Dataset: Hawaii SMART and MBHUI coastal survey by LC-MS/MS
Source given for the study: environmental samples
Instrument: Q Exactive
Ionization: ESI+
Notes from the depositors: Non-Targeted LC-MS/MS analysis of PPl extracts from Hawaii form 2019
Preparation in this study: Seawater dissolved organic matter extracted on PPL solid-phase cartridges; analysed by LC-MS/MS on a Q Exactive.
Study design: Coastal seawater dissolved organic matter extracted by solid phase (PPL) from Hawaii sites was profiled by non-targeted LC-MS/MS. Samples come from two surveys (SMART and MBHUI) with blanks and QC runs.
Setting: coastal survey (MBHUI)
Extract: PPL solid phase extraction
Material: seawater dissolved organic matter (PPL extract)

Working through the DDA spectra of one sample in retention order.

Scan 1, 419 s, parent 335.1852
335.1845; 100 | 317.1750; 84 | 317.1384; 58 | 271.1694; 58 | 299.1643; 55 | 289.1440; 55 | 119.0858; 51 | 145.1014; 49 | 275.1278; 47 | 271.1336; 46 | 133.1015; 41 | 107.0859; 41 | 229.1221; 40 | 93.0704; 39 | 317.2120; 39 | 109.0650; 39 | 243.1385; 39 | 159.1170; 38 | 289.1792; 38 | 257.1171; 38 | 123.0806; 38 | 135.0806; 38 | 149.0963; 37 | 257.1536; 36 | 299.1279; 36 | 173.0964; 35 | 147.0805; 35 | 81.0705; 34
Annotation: Ion formula C19H27O5+; adduct and structure open. Estimated probability 1.00.
Peak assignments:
- 81.0705 C6H9+
- 93.0704 C7H9+
- 107.0859 C8H11+
- 109.0650 C7H9O+
- 119.0858 C9H11+
- 123.0806 C8H11O+
- 135.0806 C9H11O+
- 147.0805 C10H11O+ loss of C9H16O4
- 149.0963 C10H13O+ loss of C9H14O4
- 159.1170 C12H15+ loss of C7H12O5
- 173.0964 C12H13O+ loss of C7H14O4
- 229.1221 C15H17O2+ loss of C4H10O3
- 243.1385 C16H19O2+ loss of C3H8O3
- 257.1171 C16H17O3+ loss of C3H10O2
- 257.1536 C17H21O2+ loss of C2H6O3
- 271.1336 C17H19O3+ loss of C2H8O2
- 271.1694 C18H23O2+ loss of CH2O2 + H2O
- 275.1278 C16H19O4+ loss of C3H8O
- 289.1440 C17H21O4+ loss of C2H6O
- 299.1643 C19H23O3+ loss of 2 H2O
- 317.1750 C19H25O4+ loss of H2O
- 335.1845 C19H27O5+ (precursor)

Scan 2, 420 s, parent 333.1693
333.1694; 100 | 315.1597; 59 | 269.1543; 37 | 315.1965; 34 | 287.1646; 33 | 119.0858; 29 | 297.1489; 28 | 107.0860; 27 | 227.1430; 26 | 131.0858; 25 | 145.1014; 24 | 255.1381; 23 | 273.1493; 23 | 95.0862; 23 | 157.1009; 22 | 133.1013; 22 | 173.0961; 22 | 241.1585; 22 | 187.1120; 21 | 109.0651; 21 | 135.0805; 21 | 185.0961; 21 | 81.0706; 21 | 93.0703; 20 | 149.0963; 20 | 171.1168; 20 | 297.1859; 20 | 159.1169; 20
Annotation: Ion formula C19H25O5+; adduct and structure open. Estimated probability 1.00.
Peak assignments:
- 81.0706 C6H9+
- 93.0703 C7H9+
- 95.0862 C7H11+
- 107.0860 C8H11+
- 109.0651 C7H9O+
- 119.0858 C9H11+
- 131.0858 C10H11+
- 135.0805 C9H11O+ loss of C10H14O4
- 149.0963 C10H13O+ loss of C9H12O4
- 157.1009 C12H13+ loss of C7H12O5
- 159.1169 C12H15+ loss of C7H10O5
- 171.1168 C13H15+ loss of C6H10O5
- 173.0961 C12H13O+ loss of C7H12O4
- 185.0961 C13H13O+ loss of C6H12O4
- 187.1120 C13H15O+ loss of C6H10O4
- 227.1430 C16H19O+ loss of C3H6O4
- 241.1585 C17H21O+ loss of C2H4O4
- 255.1381 C17H19O2+ loss of C2H6O3
- 269.1543 C18H21O2+ loss of CH2O2 + H2O
- 273.1493 C17H21O3+ loss of C2H4O2
- 287.1646 C18H23O3+ loss of CH2O2
- 297.1489 C19H21O3+ loss of 2 H2O
- 315.1597 C19H23O4+ loss of H2O
- 333.1694 C19H25O5+ (precursor)

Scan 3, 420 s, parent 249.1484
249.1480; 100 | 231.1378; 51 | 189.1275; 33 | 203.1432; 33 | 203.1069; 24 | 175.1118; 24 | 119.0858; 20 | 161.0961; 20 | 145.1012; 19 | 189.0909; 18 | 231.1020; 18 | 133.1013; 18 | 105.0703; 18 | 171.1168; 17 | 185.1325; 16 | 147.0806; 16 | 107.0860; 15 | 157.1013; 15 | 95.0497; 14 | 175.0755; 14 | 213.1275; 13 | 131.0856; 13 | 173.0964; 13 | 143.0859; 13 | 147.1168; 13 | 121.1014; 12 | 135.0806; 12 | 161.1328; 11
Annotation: C15H21O3+; most likely C15H20O3 as [M+H]+. No structure assigned. Class: Prenol lipids. Estimated probability 0.81.
Peak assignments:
- 95.0497 C6H7O+ loss of C9H14O2
- 105.0703 C8H9+ loss of C7H12O3
- 107.0860 C8H11+ loss of C7H10O3
- 119.0858 C9H11+ loss of C6H10O3
- 131.0856 C10H11+ loss of C5H10O3
- 135.0806 C9H11O+ loss of C6H10O2
- 143.0859 C11H11+ loss of C4H10O3
- 147.0806 C10H11O+ loss of C5H10O2
- 147.1168 C11H15+ loss of C4H6O3
- 157.1013 C12H13+ loss of C3H8O3
- 161.0961 C11H13O+ loss of C4H8O2
- 161.1328 C12H17+ loss of C3H4O3
- 171.1168 C13H15+ loss of C2H6O3
- 173.0964 C12H13O+ loss of C3H8O2
- 175.0755 C11H11O2+ loss of C4H10O
- 175.1118 C12H15O+ loss of C3H6O2
- 185.1325 C14H17+ loss of CH2O2 + H2O
- 189.0909 C12H13O2+ loss of C3H8O
- 189.1275 C13H17O+ loss of C2H4O2
- 203.1069 C13H15O2+ loss of C2H6O
- 203.1432 C14H19O+ loss of CH2O2
- 213.1275 C15H17O+ loss of 2 H2O
- 231.1378 C15H19O2+ loss of H2O
- 249.1480 C15H21O3+ (precursor)

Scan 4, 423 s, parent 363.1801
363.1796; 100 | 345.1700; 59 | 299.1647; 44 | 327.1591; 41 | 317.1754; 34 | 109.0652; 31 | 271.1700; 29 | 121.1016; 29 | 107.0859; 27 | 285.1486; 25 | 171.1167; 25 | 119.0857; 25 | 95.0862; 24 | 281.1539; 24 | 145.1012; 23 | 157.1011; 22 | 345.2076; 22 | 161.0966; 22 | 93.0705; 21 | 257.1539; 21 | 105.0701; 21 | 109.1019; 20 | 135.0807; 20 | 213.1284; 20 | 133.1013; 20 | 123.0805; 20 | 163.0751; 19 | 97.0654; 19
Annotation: C20H27O6+; most likely C20H26O6 as [M+H]+. No structure assigned. Estimated probability 0.92.
Peak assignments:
- 93.0705 C7H9+
- 95.0862 C7H11+
- 97.0654 C6H9O+
- 105.0701 C8H9+
- 107.0859 C8H11+
- 109.0652 C7H9O+
- 109.1019 C8H13+
- 119.0857 C9H11+
- 123.0805 C8H11O+
- 135.0807 C9H11O+
- 157.1011 C12H13+
- 161.0966 C11H13O+
- 163.0751 C10H11O2+
- 171.1167 C13H15+ loss of C7H12O6
- 213.1284 C15H17O+ loss of C5H10O5
- 257.1539 C17H21O2+ loss of C3H6O4
- 271.1700 C18H23O2+ loss of C2H4O4
- 281.1539 C19H21O2+ loss of CH6O4
- 285.1486 C18H21O3+ loss of C2H6O3
- 299.1647 C19H23O3+ loss of CH2O2 + H2O
- 317.1754 C19H25O4+ loss of CH2O2
- 327.1591 C20H23O4+ loss of 2 H2O
- 345.1700 C20H25O5+ loss of H2O
- 363.1796 C20H27O6+ (precursor)

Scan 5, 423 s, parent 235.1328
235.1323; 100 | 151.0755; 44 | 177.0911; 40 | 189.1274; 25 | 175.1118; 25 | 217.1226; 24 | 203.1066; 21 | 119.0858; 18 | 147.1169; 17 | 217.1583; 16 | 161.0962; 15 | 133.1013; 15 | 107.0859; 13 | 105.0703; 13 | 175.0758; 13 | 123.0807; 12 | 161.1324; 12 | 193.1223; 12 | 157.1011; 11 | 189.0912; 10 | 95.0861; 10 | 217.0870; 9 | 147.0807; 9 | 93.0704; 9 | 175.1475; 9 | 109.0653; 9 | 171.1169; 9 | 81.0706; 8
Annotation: C14H19O3+; most likely C14H18O3 as [M+H]+. No structure assigned. Estimated probability 0.75.
Peak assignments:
- 81.0706 C6H9+ loss of C8H10O3
- 93.0704 C7H9+ loss of C7H10O3
- 95.0861 C7H11+ loss of C7H8O3
- 105.0703 C8H9+ loss of C6H10O3
- 107.0859 C8H11+ loss of C6H8O3
- 109.0653 C7H9O+ loss of C7H10O2
- 119.0858 C9H11+ loss of C5H8O3
- 123.0807 C8H11O+ loss of C6H8O2
- 147.0807 C10H11O+ loss of C4H8O2
- 147.1169 C11H15+ loss of C3H4O3
- 151.0755 C9H11O2+ loss of C5H8O
- 157.1011 C12H13+ loss of C2H6O3
- 161.0962 C11H13O+ loss of C3H6O2
- 161.1324 C12H17+ loss of C2H2O3
- 171.1169 C13H15+ loss of CH2O2 + H2O
- 175.0758 C11H11O2+ loss of C3H8O
- 175.1118 C12H15O+ loss of C2H4O2
- 177.0911 C11H13O2+ loss of C3H6O
- 189.0912 C12H13O2+ loss of C2H6O
- 189.1274 C13H17O+ loss of CH2O2
- 193.1223 C12H17O2+ loss of C2H2O
- 203.1066 C13H15O2+ loss of CH4O
- 217.1226 C14H17O2+ loss of H2O
- 235.1323 C14H19O3+ (precursor)

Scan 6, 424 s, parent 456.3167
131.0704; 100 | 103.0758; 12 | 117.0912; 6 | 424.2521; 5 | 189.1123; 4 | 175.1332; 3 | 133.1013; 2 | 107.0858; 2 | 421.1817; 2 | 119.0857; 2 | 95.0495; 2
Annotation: C21H46NO9+; most likely C21H42O9 as [M+NH4]+. No structure assigned. Class: Organooxygen compounds. Estimated probability 0.94.
Peak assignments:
- 103.0758 C5H11O2+
- 117.0912 C6H13O2+
- 131.0704 C6H11O3+
- 189.1123 C9H17O4+
Candidates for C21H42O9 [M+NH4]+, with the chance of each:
- CC(O)COC(C)COC(C)COC(C)COC(C)COC(C)COC(C)C(=O)O (in silico) 19%
- CC(O)COC(C)COC(C)COC(C)COC(C)COC(C)COCCC(=O)O 8%
- other 73%

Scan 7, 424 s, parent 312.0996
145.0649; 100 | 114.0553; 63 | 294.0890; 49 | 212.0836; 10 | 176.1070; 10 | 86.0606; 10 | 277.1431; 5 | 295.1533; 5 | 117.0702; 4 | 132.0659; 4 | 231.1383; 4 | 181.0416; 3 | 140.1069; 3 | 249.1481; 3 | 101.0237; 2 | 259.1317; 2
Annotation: C15H19ClNO4+; most likely C15H18ClNO4 as [M+H]+. No structure assigned. Estimated probability 0.97.
Peak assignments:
- 86.0606 C4H8NO+
- 114.0553 C5H8NO2+ loss of C10H11ClO2
- 145.0649 C10H9O+ loss of C5H10ClNO3
- 176.1070 C11H14NO+ loss of C4H5ClO3
- 212.0836 C11H15ClNO+ loss of C4H4O3
- 294.0890 C15H17ClNO3+ loss of H2O

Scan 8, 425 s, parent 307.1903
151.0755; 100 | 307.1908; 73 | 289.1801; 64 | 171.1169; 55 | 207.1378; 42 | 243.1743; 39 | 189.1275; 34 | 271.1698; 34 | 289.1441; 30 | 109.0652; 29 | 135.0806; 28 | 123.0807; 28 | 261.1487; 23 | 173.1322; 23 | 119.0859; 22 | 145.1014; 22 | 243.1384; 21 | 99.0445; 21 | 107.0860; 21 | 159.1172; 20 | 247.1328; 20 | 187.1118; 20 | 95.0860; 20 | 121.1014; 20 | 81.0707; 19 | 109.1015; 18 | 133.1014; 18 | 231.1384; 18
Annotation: Ion formula C18H27O4+; adduct and structure open. Estimated probability 1.00.
Peak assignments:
- 81.0707 C6H9+
- 95.0860 C7H11+
- 99.0445 C5H7O2+
- 107.0860 C8H11+
- 109.0652 C7H9O+ loss of C11H18O3
- 109.1015 C8H13+ loss of C10H14O4
- 119.0859 C9H11+ loss of C9H16O4
- 123.0807 C8H11O+ loss of C10H16O3
- 135.0806 C9H11O+ loss of C9H16O3
- 151.0755 C9H11O2+ loss of C9H16O2
- 159.1172 C12H15+ loss of C6H12O4
- 171.1169 C13H15+ loss of C5H12O4
- 173.1322 C13H17+ loss of C5H10O4
- 187.1118 C13H15O+ loss of C5H12O3
- 189.1275 C13H17O+ loss of C5H10O3
- 207.1378 C13H19O2+ loss of C5H8O2
- 231.1384 C15H19O2+ loss of C3H8O2
- 243.1384 C16H19O2+ loss of C2H8O2
- 243.1743 C17H23O+ loss of CH2O2 + H2O
- 247.1328 C15H19O3+ loss of C3H8O
- 261.1487 C16H21O3+ loss of C2H6O
- 271.1698 C18H23O2+ loss of 2 H2O
- 289.1801 C18H25O3+ loss of H2O
- 307.1908 C18H27O4+ (precursor)
